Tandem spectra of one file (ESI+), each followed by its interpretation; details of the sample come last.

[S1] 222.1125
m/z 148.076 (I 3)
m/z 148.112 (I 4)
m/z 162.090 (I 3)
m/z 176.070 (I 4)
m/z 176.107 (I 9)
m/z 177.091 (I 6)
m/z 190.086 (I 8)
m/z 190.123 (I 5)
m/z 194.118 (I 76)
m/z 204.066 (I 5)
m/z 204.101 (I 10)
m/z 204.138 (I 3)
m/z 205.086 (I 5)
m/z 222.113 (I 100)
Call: Ion formula C12H16NO3+; adduct and structure open. Estimated probability 1.00. RT 4.1 min.
Peak formulas, by exact mass: 222.113 = C12H16NO3+ precursor | 205.086 = C12H13O3+ loss of NH3 | 204.101 = C12H14NO2+ loss of H2O | 194.118 = C11H16NO2+ loss of CO | 190.086 = C11H12NO2+ loss of CH4O | 177.091 = C11H13O2+ loss of CH3NO | 176.107 = C11H14NO+ loss of CH2O2 | 176.070 = C10H10NO2+ loss of C2H6O | 162.090 = C10H12NO+ loss of C2H4O2 | 148.112 = C10H14N+ loss of C2H2O3 | 148.076 = C9H10NO+ loss of C3H6O2

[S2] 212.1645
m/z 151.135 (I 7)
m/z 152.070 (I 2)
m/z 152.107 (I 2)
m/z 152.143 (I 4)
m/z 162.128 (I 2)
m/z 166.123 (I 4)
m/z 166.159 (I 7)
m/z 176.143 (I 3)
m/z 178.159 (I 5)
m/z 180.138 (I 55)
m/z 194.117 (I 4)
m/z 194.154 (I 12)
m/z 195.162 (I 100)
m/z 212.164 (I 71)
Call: Ion formula C12H22NO2+; adduct and structure open. Estimated probability 1.00. RT 4.0 min.
Peak formulas, by exact mass: 212.164 = C12H22NO2+ precursor | 194.154 = C12H20NO+ loss of H2O | 180.138 = C11H18NO+ loss of CH4O | 166.159 = C11H20N+ loss of CH2O2

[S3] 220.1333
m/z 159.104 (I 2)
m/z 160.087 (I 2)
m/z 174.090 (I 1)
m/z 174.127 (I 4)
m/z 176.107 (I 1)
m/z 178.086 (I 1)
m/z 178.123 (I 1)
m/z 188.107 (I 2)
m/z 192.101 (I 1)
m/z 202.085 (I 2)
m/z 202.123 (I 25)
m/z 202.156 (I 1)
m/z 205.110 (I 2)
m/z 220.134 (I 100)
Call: Ion formula C13H18NO2+; adduct and structure open. Estimated probability 1.00. RT 3.5 min.
Peak formulas, by exact mass: 220.134 = C13H18NO2+ precursor | 202.123 = C13H16NO+ loss of H2O | 192.101 = C11H14NO2+ loss of C2H4 | 188.107 = C12H14NO+ loss of CH4O | 174.127 = C12H16N+ loss of CH2O2

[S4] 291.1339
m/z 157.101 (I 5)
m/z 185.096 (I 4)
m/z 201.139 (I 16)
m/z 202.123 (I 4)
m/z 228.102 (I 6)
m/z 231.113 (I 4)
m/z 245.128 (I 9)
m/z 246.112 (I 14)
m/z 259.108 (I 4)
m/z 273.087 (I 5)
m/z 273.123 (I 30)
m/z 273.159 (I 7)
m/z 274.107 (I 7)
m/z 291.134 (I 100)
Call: Ion formula C15H19N2O4+; adduct and structure open. Estimated probability 0.99. RT 3.6 min.
Peak formulas, by exact mass: 291.134 = C15H19N2O4+ precursor | 274.107 = C15H16NO4+ loss of NH3 | 273.123 = C15H17N2O3+ loss of H2O | 259.108 = C14H15N2O3+ loss of CH4O | 246.112 = C14H16NO3+ loss of CH3NO | 245.128 = C14H17N2O2+ loss of CH2O2 | 231.113 = C13H15N2O2+ loss of C2H4O2 | 228.102 = C14H14NO2+ loss of CH5NO2 | 202.123 = C13H16NO+ loss of C2H3NO3 | 201.139 = C13H17N2+ loss of C2H2O4 | 185.096 = C13H13O+ loss of C2H6N2O3 | 157.101 = C12H13+ loss of C3H6N2O4

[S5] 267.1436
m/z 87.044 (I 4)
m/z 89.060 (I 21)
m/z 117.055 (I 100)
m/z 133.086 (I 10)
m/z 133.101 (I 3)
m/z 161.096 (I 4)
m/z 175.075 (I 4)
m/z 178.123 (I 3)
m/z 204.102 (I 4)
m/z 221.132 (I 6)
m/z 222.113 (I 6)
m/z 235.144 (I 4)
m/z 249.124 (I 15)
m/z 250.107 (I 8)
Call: Ion C11H23O7+, likely [M+H]+ of C11H22O7; structure open. Likely class: Carboxylic acids and derivatives. Estimated probability 0.97. RT 3.3 min.
Peak formulas, by exact mass: 133.086 = C6H13O3+ loss of C5H10O4 | 117.055 = C5H9O3+ loss of C6H14O4 | 89.060 = C4H9O2+ loss of C7H14O5
Candidates for C11H22O7 [M+H]+, with the chance of each: COC(=O)COCCOCCOCCOCCO (22%) | other (78%)

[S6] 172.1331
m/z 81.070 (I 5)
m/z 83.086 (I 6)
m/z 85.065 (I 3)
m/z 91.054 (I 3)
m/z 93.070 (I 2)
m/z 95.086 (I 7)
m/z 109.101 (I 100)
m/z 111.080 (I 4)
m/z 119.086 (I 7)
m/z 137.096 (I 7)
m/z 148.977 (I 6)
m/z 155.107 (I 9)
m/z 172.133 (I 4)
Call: Ion C9H18NO2+, likely [M+NH4]+ of C9H14O2; structure open. Estimated probability 0.83. RT 4.2 min.
Peak formulas, by exact mass: 172.133 = C9H18NO2+ precursor | 155.107 = C9H15O2+ loss of NH3 | 137.096 = C9H13O+ loss of H2O + NH3 | 119.086 = C9H11+ loss of 2 H2O + NH3 | 109.101 = C8H13+ loss of CH5NO2 | 95.086 = C7H11+ loss of C2H7NO2 | 83.086 = C6H11+ loss of C3H7NO2 | 81.070 = C6H9+ loss of C3H9NO2

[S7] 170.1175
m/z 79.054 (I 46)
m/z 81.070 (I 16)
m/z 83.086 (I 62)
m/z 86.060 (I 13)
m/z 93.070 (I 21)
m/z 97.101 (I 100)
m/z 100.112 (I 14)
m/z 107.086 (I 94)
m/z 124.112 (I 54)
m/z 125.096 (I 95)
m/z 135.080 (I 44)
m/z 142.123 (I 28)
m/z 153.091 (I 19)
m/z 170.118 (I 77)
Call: Ion formula C9H16NO2+; adduct and structure open. Estimated probability 1.00. RT 4.0 min.
Peak formulas, by exact mass: 170.118 = C9H16NO2+ precursor | 153.091 = C9H13O2+ loss of NH3 | 142.123 = C8H16NO+ loss of CO | 135.080 = C9H11O+ loss of H2O + NH3 | 125.096 = C8H13O+ loss of CH3NO | 124.112 = C8H14N+ loss of CH2O2 | 107.086 = C8H11+ loss of CH5NO2 | 100.112 = C6H14N+ loss of C3H2O2 | 97.101 = C7H13+ loss of C2H3NO2 | 93.070 = C7H9+ loss of C2H7NO2 | 86.060 = C4H8NO+ loss of C5H8O | 83.086 = C6H11+ loss of C3H5NO2 | 81.070 = C6H9+ loss of C3H7NO2 | 79.054 = C6H7+ loss of C3H9NO2

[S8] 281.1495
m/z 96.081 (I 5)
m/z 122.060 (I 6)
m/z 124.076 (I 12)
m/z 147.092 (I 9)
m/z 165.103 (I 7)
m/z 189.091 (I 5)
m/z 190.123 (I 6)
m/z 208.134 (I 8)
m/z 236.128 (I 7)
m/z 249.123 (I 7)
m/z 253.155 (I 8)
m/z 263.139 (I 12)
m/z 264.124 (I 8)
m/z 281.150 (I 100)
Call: Tentative composition C14H21N2O4+. Estimated probability 0.80. RT 3.7 min.
Peak formulas, by exact mass: 281.150 = C14H21N2O4+ precursor | 264.124 = C14H18NO4+ loss of NH3 | 263.139 = C14H19N2O3+ loss of H2O | 253.155 = C13H21N2O3+ loss of CO | 249.123 = C13H17N2O3+ loss of CH4O | 236.128 = C13H18NO3+ loss of CH3NO | 208.134 = C12H18NO2+ loss of C2H3NO2 | 190.123 = C12H16NO+ loss of C2H5NO3 | 189.091 = C12H13O2+ loss of C2H8N2O2 | 165.103 = C9H13N2O+ loss of C5H8O3 | 147.092 = C9H11N2+ loss of C5H10O4 | 124.076 = C7H10NO+ loss of C7H11NO3 | 122.060 = C7H8NO+ loss of C7H13NO3 | 96.081 = C6H10N+ loss of C8H11NO4

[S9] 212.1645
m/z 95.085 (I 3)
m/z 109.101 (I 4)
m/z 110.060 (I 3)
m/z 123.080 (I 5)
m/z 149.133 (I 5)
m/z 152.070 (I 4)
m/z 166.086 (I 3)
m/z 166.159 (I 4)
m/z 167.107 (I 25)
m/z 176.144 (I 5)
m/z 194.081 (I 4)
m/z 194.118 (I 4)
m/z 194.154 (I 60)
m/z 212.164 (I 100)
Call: Ion formula C12H22NO2+; adduct and structure open. Estimated probability 1.00. RT 3.5 min.
Peak formulas, by exact mass: 212.164 = C12H22NO2+ precursor | 194.154 = C12H20NO+ loss of H2O | 176.144 = C12H18N+ loss of 2 H2O | 167.107 = C10H15O2+ loss of C2H7N | 166.159 = C11H20N+ loss of CH2O2 | 149.133 = C11H17+ loss of CH5NO2 | 123.080 = C8H11O+ loss of C4H11NO | 110.060 = C6H8NO+ loss of C6H14O | 109.101 = C8H13+ loss of C4H9NO2 | 95.085 = C7H11+ loss of C5H11NO2

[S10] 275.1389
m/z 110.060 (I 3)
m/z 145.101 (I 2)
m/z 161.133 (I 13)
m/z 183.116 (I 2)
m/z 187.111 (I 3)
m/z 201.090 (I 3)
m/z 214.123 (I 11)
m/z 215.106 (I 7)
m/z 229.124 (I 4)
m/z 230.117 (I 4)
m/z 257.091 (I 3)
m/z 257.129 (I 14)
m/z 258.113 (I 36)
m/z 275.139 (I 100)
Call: Ion formula C15H19N2O3+; adduct and structure open. Estimated probability 0.99. RT 3.9 min.
Peak formulas, by exact mass: 275.139 = C15H19N2O3+ precursor | 258.113 = C15H16NO3+ loss of NH3 | 257.129 = C15H17N2O2+ loss of H2O | 230.117 = C14H16NO2+ loss of CH3NO | 215.106 = C14H15O2+ loss of CH4N2O | 214.123 = C14H16NO+ loss of CH3NO2 | 187.111 = C13H15O+ loss of C2H4N2O2 | 183.116 = C14H15+ loss of CH4N2O3 | 161.133 = C12H17+ loss of C3H2N2O3 | 145.101 = C11H13+ loss of C4H6N2O3 | 110.060 = C6H8NO+ loss of C9H11NO2

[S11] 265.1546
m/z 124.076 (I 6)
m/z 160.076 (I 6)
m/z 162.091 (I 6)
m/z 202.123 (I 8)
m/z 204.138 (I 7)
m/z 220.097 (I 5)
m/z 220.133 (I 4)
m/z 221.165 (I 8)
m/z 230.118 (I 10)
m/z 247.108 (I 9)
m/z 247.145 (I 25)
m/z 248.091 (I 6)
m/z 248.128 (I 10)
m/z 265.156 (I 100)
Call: Tentative composition C14H21N2O3+. Estimated probability 0.69. RT 3.4 min.
Peak formulas, by exact mass: 265.156 = C14H21N2O3+ precursor | 248.128 = C14H18NO3+ loss of NH3 | 247.145 = C14H19N2O2+ loss of H2O | 230.118 = C14H16NO2+ loss of H2O + NH3 | 221.165 = C13H21N2O+ loss of CO2 | 220.133 = C13H18NO2+ loss of CH3NO | 220.097 = C12H14NO3+ loss of C2H7N | 204.138 = C13H18NO+ loss of CH3NO2 | 202.123 = C13H16NO+ loss of CH5NO2 | 162.091 = C10H12NO+ loss of C4H9NO2 | 160.076 = C10H10NO+ loss of C4H11NO2 | 124.076 = C7H10NO+ loss of C7H11NO2

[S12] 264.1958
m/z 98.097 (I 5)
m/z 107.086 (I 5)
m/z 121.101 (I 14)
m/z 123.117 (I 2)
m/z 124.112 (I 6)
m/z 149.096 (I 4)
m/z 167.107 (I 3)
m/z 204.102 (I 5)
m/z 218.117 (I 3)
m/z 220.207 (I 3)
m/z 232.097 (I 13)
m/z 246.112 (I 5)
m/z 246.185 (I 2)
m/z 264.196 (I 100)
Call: Ion formula C16H26NO2+; adduct and structure open. Estimated probability 1.00. RT 4.2 min.
Peak formulas, by exact mass: 264.196 = C16H26NO2+ precursor | 246.185 = C16H24NO+ loss of H2O | 220.207 = C15H26N+ loss of CO2 | 167.107 = C10H15O2+ loss of C6H11N | 149.096 = C10H13O+ loss of C6H13NO | 124.112 = C8H14N+ loss of C8H12O2 | 123.117 = C9H15+ loss of C7H11NO2 | 121.101 = C9H13+ loss of C7H13NO2 | 107.086 = C8H11+ loss of C8H15NO2 | 98.097 = C6H12N+ loss of C10H14O2

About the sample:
Mass spectrometer: Q Exactive
Run details: method: C18 reverse phase, Q Exactive, positive ESI; run type: pooled QC
Title: Lab ETNP 2017 and 2018
Tags: DOM, marine metabolomes
